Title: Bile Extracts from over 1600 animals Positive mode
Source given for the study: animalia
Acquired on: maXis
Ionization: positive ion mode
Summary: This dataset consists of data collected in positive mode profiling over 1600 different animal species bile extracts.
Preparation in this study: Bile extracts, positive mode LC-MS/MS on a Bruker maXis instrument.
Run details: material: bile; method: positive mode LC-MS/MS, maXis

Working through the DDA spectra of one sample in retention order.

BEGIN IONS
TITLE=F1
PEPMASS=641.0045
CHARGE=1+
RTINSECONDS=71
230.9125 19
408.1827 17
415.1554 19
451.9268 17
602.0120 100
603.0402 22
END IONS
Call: Formula only (level 4): C20H18BrF3N8O6, [M+K]+.

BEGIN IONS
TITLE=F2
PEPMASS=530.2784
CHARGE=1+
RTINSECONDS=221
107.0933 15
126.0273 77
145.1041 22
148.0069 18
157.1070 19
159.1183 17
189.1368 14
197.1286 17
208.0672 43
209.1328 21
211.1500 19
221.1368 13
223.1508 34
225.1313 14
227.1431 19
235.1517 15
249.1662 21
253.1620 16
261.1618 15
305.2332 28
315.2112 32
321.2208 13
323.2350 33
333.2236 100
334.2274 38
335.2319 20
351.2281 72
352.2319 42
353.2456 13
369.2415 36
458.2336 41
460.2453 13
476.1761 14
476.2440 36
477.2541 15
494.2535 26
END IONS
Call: C26H44NO8S+; most likely C26H43NO8S as [M+H]+. No structure assigned. Likely class: Steroids and steroid derivatives.
Peaks: 145.1041 C8H17S+; 148.0069 C4H6NO3S+; 209.1328 C16H17+; 211.1500 C13H23S+; 223.1508 C14H23S+; 227.1431 C16H19O+; 249.1662 C16H25S+; 261.1618 C20H21+; 305.2332 C16H33O5+; 321.2208 C23H29O+; 323.2350 C23H31O+; 351.2281 C24H31O2+ loss of C2H13NO6S; 353.2456 C24H33O2+ loss of C2H11NO6S; 369.2415 C24H33O3+ loss of C2H11NO5S; 458.2336 C26H36NO4S+ loss of H8O4; 476.2440 C26H38NO5S+ loss of 3 H2O; 494.2535 C26H40NO6S+ loss of 2 H2O
Candidates for C26H43NO8S [M+H]+, with the chance of each: 0.10 CC(C=CC(=O)NCCS(=O)(=O)O)C1CCC2C3C(O)C(O)C4CC(O)CCC4(C)C3CC(O)C12C; 0.90 other

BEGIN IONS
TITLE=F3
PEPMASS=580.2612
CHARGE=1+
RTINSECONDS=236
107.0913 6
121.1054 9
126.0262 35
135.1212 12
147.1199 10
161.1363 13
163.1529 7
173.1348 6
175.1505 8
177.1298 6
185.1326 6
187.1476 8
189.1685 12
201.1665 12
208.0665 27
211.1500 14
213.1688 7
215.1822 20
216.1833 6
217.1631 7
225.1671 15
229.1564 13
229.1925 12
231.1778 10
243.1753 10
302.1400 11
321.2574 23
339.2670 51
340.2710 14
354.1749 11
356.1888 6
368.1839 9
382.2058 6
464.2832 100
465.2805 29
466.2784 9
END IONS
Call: Level 2: C26H45NO9S2 | [M+H]+ | CC(CCC(=O)NCCS(=O)(=O)O)C1CCC2C3CCC4CC(OS(=O)(=O)O)CCC4(C)C3CC(O)C12C The spectrum does not separate it from CC(CCC(=O)NCCS(=O)(=O)O)C1CCC2C3C(O)CC4CC(OS(=O)(=O)O)CCC4(C)C3CCC12C.
Peaks: 147.1199 C8H19S+; 161.1363 C9H21S+; 175.1505 C10H23S+; 177.1298 C9H21OS+; 187.1476 C14H19+; 189.1685 C11H25S+; 201.1665 C12H25S+; 211.1500 C13H23S+; 215.1822 C13H27S+; 225.1671 C14H25S+; 229.1564 C16H21O+; 229.1925 C17H25+; 231.1778 C13H27OS+; 339.2670 C24H35O+; 465.2805 C26H41O7+ loss of H5NO2S2

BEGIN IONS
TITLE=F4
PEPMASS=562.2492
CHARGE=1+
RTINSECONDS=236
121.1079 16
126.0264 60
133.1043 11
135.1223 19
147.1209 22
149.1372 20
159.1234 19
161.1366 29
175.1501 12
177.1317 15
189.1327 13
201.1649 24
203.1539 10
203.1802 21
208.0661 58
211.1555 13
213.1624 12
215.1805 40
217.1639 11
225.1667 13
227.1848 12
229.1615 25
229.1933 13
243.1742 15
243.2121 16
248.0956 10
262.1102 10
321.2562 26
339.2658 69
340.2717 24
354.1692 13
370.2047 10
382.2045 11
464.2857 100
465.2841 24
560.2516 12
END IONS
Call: C26H44NO8S2+; most likely C26H45NO9S2 as [M+H-H2O]+. No structure assigned. Likely class: Steroids and steroid derivatives.
Peaks: 133.1043 C7H17S+; 147.1209 C8H19S+; 161.1366 C9H21S+; 175.1501 C10H23S+; 177.1317 C9H21OS+; 203.1802 C15H23+; 213.1624 C16H21+; 225.1667 C14H25S+; 229.1615 C13H25OS+; 229.1933 C17H25+; 243.1742 C17H23O+; 248.0956 C10H18NO4S+; 262.1102 C11H20NO4S+; 321.2562 C24H33+; 339.2658 C24H35O+; 464.2857 C26H42NO4S+ loss of H2O4S; 465.2841 C26H41O7+ loss of H3NOS2
Candidates for C26H45NO9S2 [M+H-H2O]+, with the chance of each: 0.30 Taurochenodeoxycholic acid 3-sulfate, CC(CCC(=O)NCCS(=O)(=O)O)C1CCC2C3C(O)CC4CC(OS(=O)(=O)O)CCC4(C)C3CCC12C; 0.04 Taurochenodeoxycholic acid 7-sulfate, CC(CCC(=O)NCCS(=O)(=O)O)C1CCC2C3C(OS(=O)(=O)O)CC4CC(O)CCC4(C)C3CCC12C; 0.66 other

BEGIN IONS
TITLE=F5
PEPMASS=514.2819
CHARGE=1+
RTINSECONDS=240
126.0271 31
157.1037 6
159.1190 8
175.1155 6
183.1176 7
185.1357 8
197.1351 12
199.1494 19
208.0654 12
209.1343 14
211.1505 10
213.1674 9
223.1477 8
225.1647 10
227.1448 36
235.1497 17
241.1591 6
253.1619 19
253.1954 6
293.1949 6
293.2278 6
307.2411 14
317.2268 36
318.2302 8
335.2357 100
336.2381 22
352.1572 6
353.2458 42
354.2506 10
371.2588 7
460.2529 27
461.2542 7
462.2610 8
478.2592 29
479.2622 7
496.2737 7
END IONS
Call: Composition C26H44NO7S+; not identified further. Likely class: Steroids and steroid derivatives.
Peaks: 157.1037 C9H17S+; 159.1190 C9H19S+; 175.1155 C9H19OS+; 183.1176 C14H15+; 185.1357 C11H21S+; 197.1351 C12H21S+; 208.0654 C7H14NO4S+; 209.1343 C13H21S+; 211.1505 C13H23S+; 213.1674 C13H25S+; 223.1477 C17H19+; 241.1591 C17H21O+; 253.1954 C19H25+; 293.2278 C19H33S+; 307.2411 C23H31+; 335.2357 C24H31O+ loss of C2H13NO6S; 352.1572 C18H26NO4S+ loss of C8H18O3; 353.2458 C24H33O2+ loss of C2H11NO5S; 460.2529 C26H38NO4S+ loss of 3 H2O; 478.2592 C26H40NO5S+ loss of 2 H2O; 496.2737 C26H42NO6S+ loss of H2O

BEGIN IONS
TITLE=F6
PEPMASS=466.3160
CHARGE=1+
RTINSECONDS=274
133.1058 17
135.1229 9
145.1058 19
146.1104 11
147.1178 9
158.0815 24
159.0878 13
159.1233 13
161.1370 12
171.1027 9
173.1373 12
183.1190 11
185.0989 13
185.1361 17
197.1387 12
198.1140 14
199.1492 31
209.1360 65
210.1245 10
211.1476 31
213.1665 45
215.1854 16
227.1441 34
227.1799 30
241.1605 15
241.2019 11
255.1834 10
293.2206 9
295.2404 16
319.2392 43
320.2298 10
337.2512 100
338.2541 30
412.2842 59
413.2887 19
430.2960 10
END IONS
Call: Level 3: C26H43NO6 | [M+H]+ | glycocholic acid or isomer | C1CC2(C)C(CC1O)CC(O)C1C2CC(O)C2(C)C(C(C)CCC(=O)NCC(=O)O)CCC12 The spectrum does not separate it from glycohyocholic acid (CC(CCC(=O)NCC(=O)O)C1CCC2C3C(O)C(O)C4CC(O)CCC4(C)C3CCC12C).
Peaks: 147.1178 C11H15+; 158.0815 C7H12NO3+; 199.1492 C15H19+; 209.1360 C9H21O5+; 211.1476 C16H19+; 227.1441 C16H19O+; 241.1605 C17H21O+; 319.2392 C24H31+ loss of C2H13NO6; 337.2512 C24H33O+ loss of C2H11NO5; 412.2842 C26H38NO3+ loss of 3 H2O; 430.2960 C26H40NO4+ loss of 2 H2O

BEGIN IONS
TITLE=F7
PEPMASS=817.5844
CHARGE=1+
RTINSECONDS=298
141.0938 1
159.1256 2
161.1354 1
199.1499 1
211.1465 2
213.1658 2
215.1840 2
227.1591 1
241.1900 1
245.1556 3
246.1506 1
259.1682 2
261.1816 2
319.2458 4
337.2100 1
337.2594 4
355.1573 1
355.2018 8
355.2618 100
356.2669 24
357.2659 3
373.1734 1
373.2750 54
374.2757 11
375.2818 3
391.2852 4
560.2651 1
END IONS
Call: Composition C48H81O10+; not identified further. Likely class: Steroids and steroid derivatives.
Peaks: 319.2458 C17H35O5+; 337.2594 C17H37O6+; 355.2018 C26H27O+; 355.2618 C24H35O2+; 373.2750 C24H37O3+
Candidates for C24H40O5 [2M+H]+, with the chance of each: 0.30 cholic acid, CC(CCC(=O)O)C1CCC2C3C(O)CC4CC(O)CCC4(C)C3CC(O)C12C; 0.70 other

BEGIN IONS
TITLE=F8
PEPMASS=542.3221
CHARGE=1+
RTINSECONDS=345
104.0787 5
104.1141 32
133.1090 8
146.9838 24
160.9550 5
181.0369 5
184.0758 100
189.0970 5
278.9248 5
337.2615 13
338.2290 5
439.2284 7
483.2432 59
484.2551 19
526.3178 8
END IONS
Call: Composition C26H50NNaO7P+; not identified further. Likely class: Glycerophospholipids.
Peaks: 146.9838 C4H4O4P+; 184.0758 C12H10NO+; 483.2432 C23H41NaO7P+ loss of C3H9N

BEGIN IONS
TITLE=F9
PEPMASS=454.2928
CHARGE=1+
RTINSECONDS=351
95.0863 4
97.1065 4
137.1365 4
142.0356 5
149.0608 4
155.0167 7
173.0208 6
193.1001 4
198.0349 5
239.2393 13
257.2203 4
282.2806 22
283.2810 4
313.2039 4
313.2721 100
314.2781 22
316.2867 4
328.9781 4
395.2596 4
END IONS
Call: Lipid: LPE 16:0 (C21H44NO7P, [M+H]+). Branching and the place of the chain on the backbone are not determined.
Peaks: 95.0863 C7H11+; 173.0208 C3H10O6P+; 282.2806 C18H36NO+ loss of C3H9O6P; 313.2721 C19H37O3+ loss of C2H8NO4P; 316.2867 C18H38NO3+ loss of C3H7O4P

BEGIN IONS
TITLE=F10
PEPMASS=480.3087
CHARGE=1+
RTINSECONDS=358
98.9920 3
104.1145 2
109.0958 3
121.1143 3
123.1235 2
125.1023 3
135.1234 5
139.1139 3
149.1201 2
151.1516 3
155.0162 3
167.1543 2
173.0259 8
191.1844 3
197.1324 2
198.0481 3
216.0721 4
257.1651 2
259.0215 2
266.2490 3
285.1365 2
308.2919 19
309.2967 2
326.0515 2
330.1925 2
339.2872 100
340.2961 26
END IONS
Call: LPE 18:1, C23H46NO7P, [M+H]+; lysophosphatidylethanolamine by its class-specific fragments. The chain is known only by its carbons and double bonds.
Peaks: 308.2919 C20H38NO+ loss of C3H9O6P; 339.2872 C21H39O3+ loss of C2H8NO4P

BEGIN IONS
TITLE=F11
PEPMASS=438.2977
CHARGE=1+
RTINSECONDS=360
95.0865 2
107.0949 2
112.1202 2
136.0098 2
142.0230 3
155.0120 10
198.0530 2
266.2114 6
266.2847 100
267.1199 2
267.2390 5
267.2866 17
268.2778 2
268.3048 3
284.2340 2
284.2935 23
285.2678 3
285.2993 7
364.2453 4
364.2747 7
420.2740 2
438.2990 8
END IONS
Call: C21H45NO6P+; most likely C21H44NO6P as [M+H]+. No structure assigned.
Peaks: 266.2847 C18H36N+ loss of C3H9O6P; 284.2935 C18H38NO+ loss of C3H7O5P; 438.2990 C21H45NO6P+ (precursor)

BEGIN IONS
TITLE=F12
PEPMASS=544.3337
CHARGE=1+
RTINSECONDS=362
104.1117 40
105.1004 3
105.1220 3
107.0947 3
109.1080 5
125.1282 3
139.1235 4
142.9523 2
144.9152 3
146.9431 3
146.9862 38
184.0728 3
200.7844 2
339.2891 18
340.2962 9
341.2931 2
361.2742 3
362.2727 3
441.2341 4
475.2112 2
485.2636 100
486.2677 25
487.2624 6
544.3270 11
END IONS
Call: C26H52NNaO7P+; most likely C26H52NO7P as [M+Na]+. No structure assigned. Likely class: Glycerophospholipids.
Peaks: 485.2636 C23H43NaO7P+ loss of C3H9N

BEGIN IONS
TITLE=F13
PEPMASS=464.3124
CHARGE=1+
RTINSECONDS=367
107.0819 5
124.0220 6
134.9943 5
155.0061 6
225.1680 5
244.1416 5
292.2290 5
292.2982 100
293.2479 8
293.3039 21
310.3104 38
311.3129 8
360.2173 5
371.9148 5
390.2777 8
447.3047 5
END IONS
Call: C23H47NO6P+; most likely C23H46NO6P as [M+H]+. No structure assigned.
Peaks: 292.2982 C20H38N+ loss of C3H9O6P; 293.2479 C19H33O2+ loss of C4H14NO4P; 310.3104 C20H40NO+ loss of C3H7O5P; 390.2777 C20H41NO4P+ loss of C3H6O2
Candidates for C23H46NO6P [M+H]+, with the chance of each: 0.14 CCCCCC=CCC=CCCCCCCCCNCCOP(=O)(O)OCC(O)CO (in silico); 0.86 other

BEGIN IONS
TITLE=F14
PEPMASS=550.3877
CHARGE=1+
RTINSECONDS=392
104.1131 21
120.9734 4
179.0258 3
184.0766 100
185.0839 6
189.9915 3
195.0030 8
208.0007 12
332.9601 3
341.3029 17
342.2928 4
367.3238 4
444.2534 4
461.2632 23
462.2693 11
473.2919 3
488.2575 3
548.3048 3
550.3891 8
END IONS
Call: [M+H]+ of LPC 20:1, C28H56NO7P.
Peaks: 184.0766 C12H10NO+; 341.3029 C21H41O3+; 550.3891 C28H57NO7P+ (precursor)
